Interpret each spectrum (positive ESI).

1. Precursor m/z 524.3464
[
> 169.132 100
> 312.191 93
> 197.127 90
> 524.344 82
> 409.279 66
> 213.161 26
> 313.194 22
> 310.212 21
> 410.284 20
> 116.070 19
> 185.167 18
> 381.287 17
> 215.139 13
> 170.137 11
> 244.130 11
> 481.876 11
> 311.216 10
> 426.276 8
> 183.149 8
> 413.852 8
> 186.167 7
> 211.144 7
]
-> C26H46N5O6+; most likely C26H45N5O6 as [M+H]+. No structure assigned. Class: Polypeptides. Confidence 0.96. RT 4.0 min.
Ranked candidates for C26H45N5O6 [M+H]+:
- 13% CC(C)CC(NC(=O)C(N)C(C)C)C(=O)N1CCCC1C(=O)NC(C(=O)N1CCCC1C(=O)O)C(C)C
- 3% CCC(C)C(NC(=O)C(N)C(C)C)C(=O)N1CCCC1C(=O)NC(C(=O)N1CCCC1C(=O)O)C(C)C (in silico)
- 84% other

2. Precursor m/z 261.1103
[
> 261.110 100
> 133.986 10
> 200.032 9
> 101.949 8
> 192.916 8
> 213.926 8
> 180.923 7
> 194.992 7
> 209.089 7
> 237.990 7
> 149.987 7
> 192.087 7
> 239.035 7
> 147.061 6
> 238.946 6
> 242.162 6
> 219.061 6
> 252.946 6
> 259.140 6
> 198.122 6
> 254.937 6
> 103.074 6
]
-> No confident match or formula. RT 5.8 min.

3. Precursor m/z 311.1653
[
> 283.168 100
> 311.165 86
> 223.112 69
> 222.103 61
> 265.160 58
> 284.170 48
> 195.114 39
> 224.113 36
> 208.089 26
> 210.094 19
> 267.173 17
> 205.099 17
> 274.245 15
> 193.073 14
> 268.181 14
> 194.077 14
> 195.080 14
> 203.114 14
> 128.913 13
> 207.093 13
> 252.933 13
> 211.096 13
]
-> Ion formula C20H23O3+; adduct and structure open. Confidence 0.95. RT 9.3 min.

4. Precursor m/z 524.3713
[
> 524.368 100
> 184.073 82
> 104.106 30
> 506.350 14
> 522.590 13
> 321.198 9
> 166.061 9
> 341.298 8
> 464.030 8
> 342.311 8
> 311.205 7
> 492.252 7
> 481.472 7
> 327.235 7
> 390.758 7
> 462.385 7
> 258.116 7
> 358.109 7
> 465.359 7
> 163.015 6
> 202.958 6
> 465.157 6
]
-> lysophosphatidylcholine; LPC 18:0; C26H54NO7P; [M+H]+. The spectrum gives chain length, not branching or attachment site. RT 10.1 min.

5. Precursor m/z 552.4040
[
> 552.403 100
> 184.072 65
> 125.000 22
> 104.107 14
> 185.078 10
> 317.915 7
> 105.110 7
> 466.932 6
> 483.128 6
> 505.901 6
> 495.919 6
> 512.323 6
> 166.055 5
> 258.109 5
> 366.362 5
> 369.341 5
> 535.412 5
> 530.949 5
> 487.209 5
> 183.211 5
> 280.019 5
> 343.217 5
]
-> Level 3: LPC 20:0 | C28H58NO7P | [M+H]+. Branching and the place of the chain on the backbone are not determined. RT 10.4 min.

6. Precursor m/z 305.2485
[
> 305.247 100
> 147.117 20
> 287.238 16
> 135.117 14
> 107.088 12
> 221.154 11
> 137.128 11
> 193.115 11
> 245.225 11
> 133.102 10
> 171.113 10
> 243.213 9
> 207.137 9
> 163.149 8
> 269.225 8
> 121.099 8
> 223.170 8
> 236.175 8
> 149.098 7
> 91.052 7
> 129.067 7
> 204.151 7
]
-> Ion formula C20H33O2+; adduct and structure open. Confidence 1.00. RT 11.8 min.

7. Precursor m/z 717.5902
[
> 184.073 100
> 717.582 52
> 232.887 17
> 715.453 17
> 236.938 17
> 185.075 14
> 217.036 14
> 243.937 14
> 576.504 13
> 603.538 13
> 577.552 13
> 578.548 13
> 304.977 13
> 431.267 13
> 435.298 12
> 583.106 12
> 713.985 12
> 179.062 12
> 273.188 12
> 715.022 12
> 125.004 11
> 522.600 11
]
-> SM 35:1;O2, C40H81N2O6P, [M+H]+; sphingomyelin by its class-specific fragments. RT 11.9 min.

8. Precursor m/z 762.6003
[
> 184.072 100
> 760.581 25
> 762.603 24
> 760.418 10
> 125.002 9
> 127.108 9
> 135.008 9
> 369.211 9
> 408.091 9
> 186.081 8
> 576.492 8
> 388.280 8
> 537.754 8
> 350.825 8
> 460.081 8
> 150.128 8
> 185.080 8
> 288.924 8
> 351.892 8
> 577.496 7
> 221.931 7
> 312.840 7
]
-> Lipid: PC 34:0 (C42H84NO8P, [M+H]+). RT 12.0 min.

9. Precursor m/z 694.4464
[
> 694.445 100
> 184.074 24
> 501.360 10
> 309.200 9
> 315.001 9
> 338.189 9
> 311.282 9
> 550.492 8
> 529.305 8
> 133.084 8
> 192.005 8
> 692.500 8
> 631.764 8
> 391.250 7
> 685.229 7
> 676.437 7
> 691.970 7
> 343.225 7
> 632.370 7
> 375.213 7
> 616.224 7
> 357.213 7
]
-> Fragments are those of a phosphatidylcholine. Mass fits PC 30:6, C38H64NO8P, as [M+H]+. RT 12.0 min.

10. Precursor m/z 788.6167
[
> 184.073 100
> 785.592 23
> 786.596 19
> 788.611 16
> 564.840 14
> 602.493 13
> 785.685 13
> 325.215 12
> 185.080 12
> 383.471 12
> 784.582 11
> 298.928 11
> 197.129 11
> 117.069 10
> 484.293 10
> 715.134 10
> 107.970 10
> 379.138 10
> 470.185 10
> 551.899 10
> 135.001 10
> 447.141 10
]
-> [M+H]+ of PC 36:1, C44H86NO8P (rule-based lipid annotation). RT 12.0 min.

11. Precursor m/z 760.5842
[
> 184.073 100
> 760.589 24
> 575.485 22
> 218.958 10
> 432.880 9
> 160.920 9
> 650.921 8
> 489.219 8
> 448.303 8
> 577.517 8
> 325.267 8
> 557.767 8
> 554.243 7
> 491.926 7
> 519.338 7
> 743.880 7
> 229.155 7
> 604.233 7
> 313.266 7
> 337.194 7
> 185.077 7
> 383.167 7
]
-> PC 34:1, C42H82NO8P, [M+H]+; phosphatidylcholine by its class-specific fragments. RT 12.1 min.

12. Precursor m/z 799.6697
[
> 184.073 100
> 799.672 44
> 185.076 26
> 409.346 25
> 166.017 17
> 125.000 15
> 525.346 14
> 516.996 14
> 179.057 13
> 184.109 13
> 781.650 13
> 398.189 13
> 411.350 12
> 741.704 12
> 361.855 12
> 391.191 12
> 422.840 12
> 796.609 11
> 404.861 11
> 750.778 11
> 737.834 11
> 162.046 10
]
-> Fragments are those of a sphingomyelin. Mass fits SM 41:2;O2, C46H91N2O6P, as [M+H]+. RT 12.1 min.

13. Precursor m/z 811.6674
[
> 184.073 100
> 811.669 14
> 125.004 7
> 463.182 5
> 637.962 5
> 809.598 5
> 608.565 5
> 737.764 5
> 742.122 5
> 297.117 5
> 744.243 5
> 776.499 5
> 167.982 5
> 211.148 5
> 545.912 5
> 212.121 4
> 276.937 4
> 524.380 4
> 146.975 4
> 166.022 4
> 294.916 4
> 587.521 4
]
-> Level 3: SM 42:3;O2 | C47H91N2O6P | [M+H]+. RT 12.3 min.

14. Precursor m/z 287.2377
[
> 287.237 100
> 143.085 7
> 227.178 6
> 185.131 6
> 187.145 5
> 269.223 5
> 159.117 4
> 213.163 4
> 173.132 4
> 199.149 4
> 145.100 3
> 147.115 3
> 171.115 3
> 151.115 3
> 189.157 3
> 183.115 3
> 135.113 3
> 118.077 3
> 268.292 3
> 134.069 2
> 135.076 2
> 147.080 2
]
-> Ion formula C20H31O+; adduct and structure open. Confidence 0.95. RT 12.4 min.

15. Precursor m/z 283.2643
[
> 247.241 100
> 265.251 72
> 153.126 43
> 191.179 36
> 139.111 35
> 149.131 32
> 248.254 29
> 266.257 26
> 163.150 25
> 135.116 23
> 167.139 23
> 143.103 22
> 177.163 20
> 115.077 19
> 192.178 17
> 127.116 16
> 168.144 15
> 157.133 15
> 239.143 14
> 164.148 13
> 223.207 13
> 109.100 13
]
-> Ion formula C18H35O2+; adduct and structure open. Confidence 0.99. RT 12.5 min.

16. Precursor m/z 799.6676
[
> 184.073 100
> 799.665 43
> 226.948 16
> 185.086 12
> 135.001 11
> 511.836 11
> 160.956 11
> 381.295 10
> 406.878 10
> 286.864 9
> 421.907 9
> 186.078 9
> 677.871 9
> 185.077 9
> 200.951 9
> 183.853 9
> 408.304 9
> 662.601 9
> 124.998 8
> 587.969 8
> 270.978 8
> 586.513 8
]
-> Lipid: SM 41:2;O2 (C46H91N2O6P, [M+H]+). RT 12.7 min.

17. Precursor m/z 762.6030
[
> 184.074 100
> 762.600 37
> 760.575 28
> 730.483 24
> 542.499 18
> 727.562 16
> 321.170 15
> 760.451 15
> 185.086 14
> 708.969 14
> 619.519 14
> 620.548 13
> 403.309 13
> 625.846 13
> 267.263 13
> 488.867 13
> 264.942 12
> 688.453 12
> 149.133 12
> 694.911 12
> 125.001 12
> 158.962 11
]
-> Lipid: PC 34:0 (C42H84NO8P, [M+H]+). RT 12.9 min.

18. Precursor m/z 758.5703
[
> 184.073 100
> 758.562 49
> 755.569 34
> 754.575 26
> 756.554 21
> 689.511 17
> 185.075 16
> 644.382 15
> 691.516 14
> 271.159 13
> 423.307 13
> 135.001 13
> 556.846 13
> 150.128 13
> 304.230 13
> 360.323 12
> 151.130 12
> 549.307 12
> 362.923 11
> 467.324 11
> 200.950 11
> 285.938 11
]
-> [M+H]+ of PC 34:2, C42H80NO8P (rule-based lipid annotation). RT 13.3 min.

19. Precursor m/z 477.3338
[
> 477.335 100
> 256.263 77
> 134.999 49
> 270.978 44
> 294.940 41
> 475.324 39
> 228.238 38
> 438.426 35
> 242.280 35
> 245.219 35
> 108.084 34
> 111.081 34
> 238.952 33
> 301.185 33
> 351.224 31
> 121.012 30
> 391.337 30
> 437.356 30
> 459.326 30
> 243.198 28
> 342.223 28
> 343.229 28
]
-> Not annotated. RT 13.7 min.

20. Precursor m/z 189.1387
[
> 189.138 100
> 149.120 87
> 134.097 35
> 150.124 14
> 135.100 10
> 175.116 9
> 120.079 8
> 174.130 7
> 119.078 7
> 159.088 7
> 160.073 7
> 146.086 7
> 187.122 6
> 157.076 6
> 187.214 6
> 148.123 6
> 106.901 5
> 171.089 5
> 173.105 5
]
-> Ion formula C12H17N2+; adduct and structure open. Confidence 0.98. RT 14.3 min.

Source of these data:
Species: Streptococcus vestibularis
Instrument: maXis
Material: biofilm extract
Data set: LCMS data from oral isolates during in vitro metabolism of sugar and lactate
Keywords: oral bacteria
